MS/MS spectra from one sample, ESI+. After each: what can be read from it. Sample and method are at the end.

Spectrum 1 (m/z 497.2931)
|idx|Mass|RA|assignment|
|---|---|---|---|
|1|107.0909|120||
|2|109.1064|99||
|3|121.1065|109||
|4|126.0261|332||
|5|133.1062|131||
|6|135.1217|138||
|7|145.1061|243|C8H17S+|
|8|147.1196|206|C8H19S+|
|9|149.1368|172||
|10|159.1213|223|C9H19S+|
|11|161.1362|175|C9H21S+|
|12|173.1357|137|C10H21S+|
|13|175.1510|127|C10H23S+|
|14|185.1321|117|C14H17+|
|15|189.1640|94|C14H21+|
|16|199.1493|172||
|17|201.1664|264|C12H25S+|
|18|203.1459|94|C11H23OS+|
|19|208.0656|254||
|20|211.1498|171||
|21|213.1662|200|C13H25S+|
|22|215.1814|359||
|23|225.1647|110||
|24|227.1808|192||
|25|229.1602|119||
|26|229.1954|120|C17H25+|
|27|231.1785|131|C13H27OS+|
|28|291.2319|145||
|29|305.2460|102|C20H33O2+|
|30|321.2583|253||
|31|339.2667|455|C24H35O+|
|32|354.1721|89||
|33|399.3240|1000|C27H43O2+|
|34|400.3295|267||
|35|417.3354|327|C27H45O3+|
|36|464.2816|866||
Result: Composition C27H45O6S+; not identified further. Likely class: Steroids and steroid derivatives. It comes off at 4.8 min.

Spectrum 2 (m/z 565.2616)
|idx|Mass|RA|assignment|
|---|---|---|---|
|1|120.0874|30||
|2|199.0213|150||
|3|389.2295|1000|C21H34NaO5+|
|4|390.2298|216||
|5|391.2278|33||
|6|407.2374|81|C21H36NaO6+|
|7|430.2545|44||
|8|565.2607|632|C27H42NaO11+ (precursor)|
Result: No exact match. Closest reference: Cholic acid glucuronide, CC(CCC(=O)O)C1CCC2C3C(O)CC4CC(OC5OC(C(=O)O)C(O)C(O)C5O)CCC4(C)C3CC(O)C12C ([M+Na]+ 607.3089), shifted by -42.0470 (-C3H6). 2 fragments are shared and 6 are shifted. That gives C27H42O11 ([M+Na]+). The formula is firmer than the structure. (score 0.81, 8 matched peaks). It comes off at 3.9 min.

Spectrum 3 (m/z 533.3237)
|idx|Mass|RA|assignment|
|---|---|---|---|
|1|126.0264|203||
|2|143.0896|54||
|3|145.1055|45|C8H17S+|
|4|159.1220|83||
|5|161.1354|45|C9H21S+|
|6|171.1227|47||
|7|185.1361|63|C11H21S+|
|8|197.1337|72||
|9|199.1505|114|C12H23S+|
|10|201.1654|45||
|11|208.0659|133||
|12|209.1355|93|C13H21S+|
|13|211.1504|82|C13H23S+|
|14|213.1666|155|C13H25S+|
|15|225.1656|74||
|16|227.1452|202|C13H23OS+|
|17|227.1805|102||
|18|228.1881|39||
|19|231.1673|43||
|20|241.1613|50|C14H25OS+|
|21|253.1949|51||
|22|319.2432|203||
|23|337.2538|552||
|24|338.2559|137||
|25|352.1565|47||
|26|379.2975|73||
|27|397.3070|169||
|28|398.3147|63||
|29|415.3179|215||
|30|416.3260|95||
|31|462.2654|1000|C26H40NO4S+|
|32|463.2672|279||
|33|464.2523|66||
|34|480.2781|85|C26H42NO5S+|
|35|500.2111|85||
|36|518.2230|73||
Result: Formula C26H45NO7S, ion [M+NH4]+. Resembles Taurocholic acid (C1(O)CC2CC(O)CCC2(C)C2CC(O)C3(C)C(C(C)CCC(O)=NCCS(=O)(=O)O)CCC3C12) but not peak for peak; possibly an isomer. Compound class: Lipids and lipid-like molecules / Steroids and steroid derivatives. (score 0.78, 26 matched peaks). It comes off at 4.3 min.

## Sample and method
Source given for the study: animalia
MS platform: maXis
Preparation in this study: Bile extracts, positive mode LC-MS/MS on a Bruker maXis instrument.
Material: bile
Method: positive mode LC-MS/MS, maXis
Study: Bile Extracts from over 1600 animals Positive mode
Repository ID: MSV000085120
